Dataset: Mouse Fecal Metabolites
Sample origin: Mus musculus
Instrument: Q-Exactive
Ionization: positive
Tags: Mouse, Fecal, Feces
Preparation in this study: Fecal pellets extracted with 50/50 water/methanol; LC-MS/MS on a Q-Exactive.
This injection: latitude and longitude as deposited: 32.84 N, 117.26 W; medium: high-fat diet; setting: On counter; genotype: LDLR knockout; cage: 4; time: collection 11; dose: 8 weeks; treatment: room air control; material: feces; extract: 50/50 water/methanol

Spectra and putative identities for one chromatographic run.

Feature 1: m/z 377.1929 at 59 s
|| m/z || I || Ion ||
|| 293.1488 || 1.00 || C15H21N2O4+ (loss of CH8O4) ||
|| 341.1704 || 0.98 || C16H25N2O6+ (loss of 2 H2O) ||
|| 216.1231 || 0.71 || C10H18NO4+ ||
|| 86.0964 || 0.43 || C5H12N+ ||
|| 116.0705 || 0.37 || C5H10NO2+ ||
|| 150.0914 || 0.37 || C9H12NO+ ||
|| 72.0810 || 0.33 || C4H10N+ ||
|| 70.0654 || 0.31 || C4H8N+ ||
|| 359.1813 || 0.27 || C16H27N2O7+ (loss of H2O) ||
|| 215.1394 || 0.26 || C10H19N2O3+ ||
|| 342.1742 || 0.23 ||  ||
|| 294.1521 || 0.21 ||  ||
|| 120.0810 || 0.21 || C8H10N+ ||
|| 198.1124 || 0.20 || C10H16NO3+ ||
|| 377.1943 || 0.19 || precursor ||
|| 324.1604 || 0.16 ||  ||
|| 96.0452 || 0.14 || C5H6NO+ ||
|| 84.0816 || 0.12 || C5H10N+ ||
|| 132.1034 || 0.12 ||  ||
|| 74.0607 || 0.12 || C3H8NO+ ||
|| 84.0451 || 0.11 || C4H6NO+ ||
|| 219.1516 || 0.11 ||  ||
|| 182.0661 || 0.11 || C5H12NO6+ ||
|| 323.1629 || 0.08 ||  ||
|| 267.1369 || 0.06 ||  ||
|| 193.0633 || 0.06 ||  ||
|| 159.0781 || 0.06 ||  ||
|| 136.0771 || 0.06 ||  ||
Identity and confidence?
C16H29N2O8+; most likely C16H28N2O8 as [M+H]+. No structure assigned.

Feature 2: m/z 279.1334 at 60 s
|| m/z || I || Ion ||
|| 116.0707 || 1.00 || C5H10NO2+ ||
|| 136.0760 || 0.97 || C8H10NO+ tyrosine immonium ||
|| 70.0654 || 0.20 || C4H8N+ pyrrolinium (proline/pyrrolidine immonium) ||
|| 279.1331 || 0.15 || precursor ||
|| 137.0795 || 0.09 ||  ||
|| 117.0741 || 0.07 ||  ||
|| 119.0493 || 0.06 || C8H7O+ ||
|| 72.0810 || 0.05 || C4H10N+ ||
|| 120.0809 || 0.05 || C8H10N+ phenylalanine immonium ||
|| 114.0551 || 0.04 || C5H8NO2+ ||
|| 86.0964 || 0.04 || C5H12N+ ||
|| 91.0543 || 0.04 || C7H7+ benzyl/tropylium ||
|| 147.0441 || 0.03 || C9H7O2+ ||
Annotation?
[M+H]+ of tyrosyl-proline (C14H18N2O4); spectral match. NC(Cc1ccc(O)cc1)C(=O)N1CCCC1C(=O)O. Class: Organic acids and derivatives > Carboxylic acids and derivatives.

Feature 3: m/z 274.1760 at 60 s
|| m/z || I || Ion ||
|| 129.1024 || 1.00 || C6H13N2O+ ||
|| 72.0810 || 0.42 || C4H10N+ ||
|| 157.0972 || 0.24 || C7H13N2O2+ ||
|| 86.0965 || 0.15 || C5H12N+ ||
|| 118.0863 || 0.13 || C5H12NO2+ ||
|| 132.1021 || 0.08 || C6H14NO2+ ||
|| 130.1061 || 0.08 ||  ||
|| 60.0448 || 0.05 || C2H6NO+ ||
|| 145.0607 || 0.05 || C5H9N2O3+ ||
|| 189.1237 || 0.05 || C8H17N2O3+ (loss of C4H7NO) ||
|| 117.0659 || 0.04 || C4H9N2O2+ ||
|| 143.1179 || 0.03 ||  ||
What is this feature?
C12H24N3O4+; most likely C12H23N3O4 as [M+H]+. No structure assigned.
Ranked candidates for C12H23N3O4 [M+H]+: Gly-Val-Val, CC(C)C(NC(=O)C(NC(=O)CN)C(C)C)C(=O)O, p=0.45; Val-Gly-Val, CC(C)C(N)C(=O)NCC(=O)NC(C(=O)O)C(C)C, p=0.05; not listed, p=0.50

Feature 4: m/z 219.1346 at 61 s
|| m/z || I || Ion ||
|| 90.0549 || 1.00 || C3H8NO2+ ||
|| 72.0810 || 0.71 || C4H10N+ ||
|| 60.0448 || 0.68 || C2H6NO+ ||
|| 132.1022 || 0.61 || C6H14NO2+ (loss of C3H5NO2) ||
|| 86.0965 || 0.61 || C5H12N+ ||
|| 74.0603 || 0.60 || C3H8NO+ ||
|| 173.1284 || 0.54 || C8H17N2O2+ (loss of CH2O2) ||
|| 202.1077 || 0.35 || C9H16NO4+ (loss of NH3) ||
|| 184.0968 || 0.21 || C9H14NO3+ (loss of H2O + NH3) ||
|| 219.1344 || 0.20 || precursor ||
|| 84.0807 || 0.19 || C5H10N+ ||
|| 118.0864 || 0.16 || C5H12NO2+ ||
|| 137.0459 || 0.16 ||  ||
|| 116.0344 || 0.15 || C4H6NO3+ ||
|| 120.0821 || 0.14 ||  ||
|| 110.0726 || 0.13 ||  ||
|| 70.0659 || 0.12 || C4H8N+ ||
|| 84.0452 || 0.12 || C4H6NO+ ||
|| 124.0772 || 0.11 ||  ||
|| 72.0453 || 0.10 || C3H6NO+ ||
|| 103.0766 || 0.10 || C5H11O2+ ||
|| 85.0656 || 0.09 || C5H9O+ ||
|| 201.1264 || 0.09 ||  ||
|| 69.0707 || 0.09 || C5H9+ ||
|| 73.0850 || 0.09 ||  ||
|| 129.1032 || 0.08 || C6H13N2O+ (loss of C3H6O3) ||
|| 136.0766 || 0.07 || C8H10NO+ (loss of CH9NO3) ||
|| 56.0503 || 0.05 || C3H6N+ ||
Identity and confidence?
C9H19N2O4+; most likely C9H18N2O4 as [M+H]+. No structure assigned. Likely class: Carboxylic acids and derivatives.
Ranked candidates for C9H18N2O4 [M+H]+: Ser-Ile, CCC(C)C(NC(=O)C(N)CO)C(=O)O, p=0.08; Serylleucine, CC(C)CC(NC(=O)C(N)CO)C(=O)O, p=0.05; not listed, p=0.87

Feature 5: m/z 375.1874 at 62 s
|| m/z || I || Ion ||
|| 86.0965 || 1.00 || C5H12N+ ||
|| 102.0550 || 0.46 || C4H8NO2+ ||
|| 341.1704 || 0.40 ||  ||
|| 244.0923 || 0.37 || C9H14N3O5+ ||
|| 216.1012 || 0.35 || C13H14NO2+ ||
|| 132.1021 || 0.33 || C6H14NO2+ ||
|| 70.0654 || 0.31 || C4H8N+ ||
|| 72.0810 || 0.31 || C4H10N+ ||
|| 84.0444 || 0.29 || C4H6NO+ ||
|| 293.1488 || 0.27 ||  ||
|| 87.0554 || 0.27 || C3H7N2O+ ||
|| 226.0820 || 0.24 || C9H12N3O4+ ||
|| 181.0610 || 0.21 || C8H9N2O3+ ||
|| 216.1262 || 0.20 || C13H16N2O+• ||
|| 199.0748 || 0.18 || C13H11O2+ ||
|| 197.1288 || 0.14 || C10H17N2O2+ ||
|| 116.0708 || 0.13 || C5H10NO2+ ||
|| 84.0808 || 0.11 || C5H10N+ ||
|| 243.1339 || 0.10 || C11H19N2O4+ ||
|| 143.1199 || 0.10 ||  ||
|| 159.0939 || 0.10 ||  ||
|| 215.1389 || 0.10 || C10H19N2O3+ ||
|| 129.1022 || 0.10 || C6H13N2O+ ||
|| 157.0612 || 0.10 || C6H9N2O3+ ||
|| 115.0514 || 0.09 || C4H7N2O2+ ||
|| 201.1264 || 0.09 ||  ||
|| 110.0724 || 0.08 ||  ||
|| 294.1490 || 0.08 ||  ||
Identity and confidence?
C15H27N4O7+; most likely C15H26N4O7 as [M+H]+. No structure assigned.
